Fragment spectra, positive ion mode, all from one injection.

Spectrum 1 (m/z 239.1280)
DOMINANT: 123.0442 [C7H7O2+] 179.1069 [C11H15O2+ (C2H4O2 lost)]
MAJOR: 161.1327 [C12H17+ (CH2O4 lost)] 207.1019 [C12H15O3+ (CH4O lost)] 207.1381 239.1280 [C13H19O4+ precursor]
MINOR: 81.0337 [C5H5O+] 81.0701 [C6H9+] 89.0599 [C4H9O2+] 95.0857 [C7H11+] 105.0700 [C8H9+] 109.1014 [C8H13+] 119.0857 [C9H11+] 133.1013 147.1170 [C11H15+ (C2H4O4 lost)] 165.1276 [C11H17O+ (C2H2O3 lost)] 179.1425 221.1537
Call: Ion C13H19O4+, likely [M+H]+ of C13H18O4; structure open. Confidence 0.95. Retention time: 569 s.

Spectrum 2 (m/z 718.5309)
DOMINANT: 103.0755 [C5H11O2+] 131.0705 [C6H11O3+]
MAJOR: 117.0548 [C5H9O3+] 117.0911 [C6H13O2+] 145.0861 [C7H13O3+] 161.1174 [C8H17O3+]
MINOR: 87.0443 [C4H7O2+] 89.0599 [C4H9O2+] 101.0599 [C5H9O2+] 115.0757 [C6H11O2+] 129.0913 [C7H13O2+] 133.0860 175.1333 [C9H19O3+] 219.1590 [C11H23O4+]
TRACE: 99.0806 [C6H11O+] 233.1749 [C12H25O4+]
Call: Ion C35H76NO13+, likely [M+NH4]+ of C35H72O13; structure open. Confidence 0.93. Retention time: 572 s.

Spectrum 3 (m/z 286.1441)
DOMINANT: 201.0548 [C12H9O3+ (piece *C(=O)C=CC=Cc1ccc2c(c1)OCO2)] 286.1443 [C17H20NO3+ precursor]
MINOR: 112.0758 [C6H10NO+ (piece *C(=O)N1CCCCC1)] 135.0441 [C8H7O2+] 143.0493 [C10H7O+] 171.0443 [C11H7O2+] 241.2360
TRACE: 115.0543 [C9H7+] 173.0600 [C11H9O2+ (piece *C=CC=Cc1ccc2c(c1)OCO2)]
Call: Level 2: Piperine | C17H19NO3 | [M+H]+ | O=C(C=CC=Cc1ccc2c(c1)OCO2)N1CCCCC1. Belongs to Alkaloids and derivatives. Retention time: 572 s.

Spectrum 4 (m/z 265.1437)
DOMINANT: 117.0548 [C5H9O3+]
MINOR: 95.0856 [C7H11+] 107.0493 [C7H7O+] 107.0857 [C8H11+] 121.0650 [C8H9O+] 145.1014 [C11H13+] 149.0963 [C10H13O+] 159.1171 [C12H15+] 173.0964 [C12H13O+ (C3H8O3 lost)] 187.1484 [C14H19+ (CH2O4 lost)] 191.1069 [C12H15O2+ (C3H6O2 lost)] 205.1227 [C13H17O2+ (C2H4O2 lost)] 205.1595 219.1745 233.1179 [C14H17O3+ (CH4O lost)] 233.1540 247.1697 265.1439 [C15H21O4+ precursor]
Call: The ion is C15H21O4+. Confidence 1.00. Retention time: 572 s.

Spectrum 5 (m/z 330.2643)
DOMINANT: 116.0708 [C5H10NO2+] 270.2433 [C16H32NO2+ (C2H4O2 lost)] 330.2657 [C18H36NO4+ precursor]
MAJOR: 99.0442 [C5H7O2+]
Call: The ion is C18H36NO4+. Likely class: Carboxylic acids and derivatives. Confidence 1.00. Retention time: 575 s.
Chance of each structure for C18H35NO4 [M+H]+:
- 3-[2-carboxyethyl(dodecyl)amino]propanoic acid, CCCCCCCCCCCCN(CCC(=O)O)CCC(=O)O (0.07)
- CCCCCCCCCCCCNC(C(=O)O)C(C)OC(C)=O (0.05)
- other (0.88)

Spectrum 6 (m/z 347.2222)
DOMINANT: 315.1960 [C20H27O3+ (CH4O lost)]
MAJOR: 129.0184 [C5H5O4+] 251.1798 [C19H23+ (C2H8O4 lost)] 269.1903 [C19H25O+ (C2H6O3 lost)] 347.2224 [C21H31O4+ precursor]
MINOR: 93.0701 [C7H9+] 95.0856 [C7H11+] 107.0856 [C8H11+] 109.1013 [C8H13+] 121.1014 [C9H13+] 161.0964 [C11H13O+] 185.0812 [C9H13O4+] 195.1171 209.1333 213.1279 [C15H17O+] 241.1956 [C18H25+] 297.1848 [C20H25O2+ (CH6O2 lost)] 317.2114 [C20H29O3+ (CH2O lost)]
Call: Ion C21H31O4+, likely [M+H]+ of C21H30O4; structure open. Confidence 0.95. Retention time: 575 s.

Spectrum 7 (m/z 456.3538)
DOMINANT: 89.0599 [C4H9O2+] 133.0861
MINOR: 177.1125 [C8H17O4+] 201.1852 [C12H25O2+] 245.2117 [C14H29O3+] 327.2017 [C14H31O8+] 439.3272 [C22H47O8+ (NH3 lost)]
TRACE: 87.0443 [C4H7O2+] 113.1325 [C8H17+] 117.0910 [C6H13O2+] 157.1591 [C10H21O+]
Call: Ion C22H50NO8+, likely [M+NH4]+ of C22H46O8; structure open. Likely class: Organooxygen compounds. Confidence 0.99. Retention time: 576 s.
Chance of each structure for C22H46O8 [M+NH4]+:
- CCCCCCCCOCCOCCOCCOCCOCCOCCOCCO (0.50)
- CCCCC(CC)COCCOCCOCCOCCOCCOCCOCCO (0.07)
- other (0.43)

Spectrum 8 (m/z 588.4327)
DOMINANT: 89.0599 [C4H9O2+] 133.0861
MAJOR: 145.0862 [C7H13O3+]
MINOR: 87.0443 [C4H7O2+] 117.0911 [C6H13O2+] 124.9999 146.0895 147.0909 169.0263 177.1124 [C8H17O4+] 201.1849 [C12H25O2+] 245.2112 [C14H29O3+]
TRACE: 117.0548 [C5H9O3+] 571.4035
Call: Ion C28H62NO11+, likely [M+NH4]+ of C28H58O11; structure open. Likely class: Organooxygen compounds. Confidence 0.92. Retention time: 577 s.
Chance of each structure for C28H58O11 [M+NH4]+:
- CCCCCCCCOCCOCCOCCOCCOCCOCCOCCOCCOCCOCCO (0.35)
- CCCCC(CC)COCCOCCOCCOCCOCCOCCOCCOCCOCCOCCO (0.07)
- other (0.58)

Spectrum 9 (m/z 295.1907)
DOMINANT: 85.0286 [C4H5O2+] 221.1175 [C13H17O3+ (C4H10O lost)]
MAJOR: 101.0235 [C4H5O3+] 133.1013 139.1119 [C9H15O+] 175.1120 [C12H15O+] 193.1225 [C12H17O2+] 203.1069 239.1282 [C13H19O4+ (C4H8 lost)] 295.1921 [C17H27O4+ precursor]
MINOR: 83.0858 [C6H11+] 95.0857 [C7H11+] 119.0857 [C9H11+] 121.1013 [C9H13+] 147.1170 [C11H15+] 161.0963 [C11H13O+] 245.1541 [C16H21O2+ (CH6O2 lost)] 277.1810 [C17H25O3+ (H2O lost)]
Call: Ion C17H27O4+, likely [M+H]+ of C17H26O4; structure open. Confidence 0.83. Retention time: 577 s.

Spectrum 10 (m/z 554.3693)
DOMINANT: 158.1179 [C8H16NO2+]
MAJOR: 116.0708 [C5H10NO2+] 123.0807 [C8H11O+]
MINOR: 87.0443 [C4H7O2+] 89.0599 97.0650 [C6H9O+] 98.0966 [C6H12N+] 113.0599 [C6H9O2+] 116.1072 [C6H14NO+] 233.1539 [C15H21O2+]
TRACE: 83.0495 [C5H7O+] 95.0858 [C7H11+] 133.0864 137.0962 [C9H13O+] 145.0862 [C7H13O3+] 221.1178 [C13H17O3+]
Call: The ion is C30H52NO8+. Likely class: Organooxygen compounds. Confidence 0.98. Retention time: 578 s.

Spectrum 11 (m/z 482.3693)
DOMINANT: 157.1227 [C9H17O2+]
MAJOR: 99.0806 [C6H11O+] 115.0756 [C6H11O2+]
MINOR: 81.0702 [C6H9+] 89.0598 [C4H9O2+] 97.0650 [C6H9O+] 101.0963 [C6H13O+] 117.0549 [C5H9O3+] 117.0912 [C6H13O2+] 133.0860 175.1333 [C9H19O3+] 183.1747 [C12H23O+] 215.1643 [C12H23O3+] 465.3435 [C24H49O8+ (NH3 lost)]
Call: Ion C24H52NO8+, likely [M+NH4]+ of C24H48O8; structure open. Confidence 0.93. Retention time: 578 s.

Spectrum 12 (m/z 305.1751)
DOMINANT: 193.0498 [C10H9O4+]
MAJOR: 97.1013 [C7H13+] 259.1697 [C17H23O2+ (CH2O2 lost)] 305.1762 [C18H25O4+ precursor]
MINOR: 83.0857 [C6H11+] 241.1591 [C17H21O+ (CH2O2 + H2O lost)] 287.1651 [C18H23O3+ (H2O lost)]
TRACE: 245.1546 [C16H21O2+ (C2H4O2 lost)] 273.1857
Call: The ion is C18H25O4+. Confidence 0.98. Retention time: 578 s.

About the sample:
Source given for the study: environmental samples
Acquired on: Q Exactive
Study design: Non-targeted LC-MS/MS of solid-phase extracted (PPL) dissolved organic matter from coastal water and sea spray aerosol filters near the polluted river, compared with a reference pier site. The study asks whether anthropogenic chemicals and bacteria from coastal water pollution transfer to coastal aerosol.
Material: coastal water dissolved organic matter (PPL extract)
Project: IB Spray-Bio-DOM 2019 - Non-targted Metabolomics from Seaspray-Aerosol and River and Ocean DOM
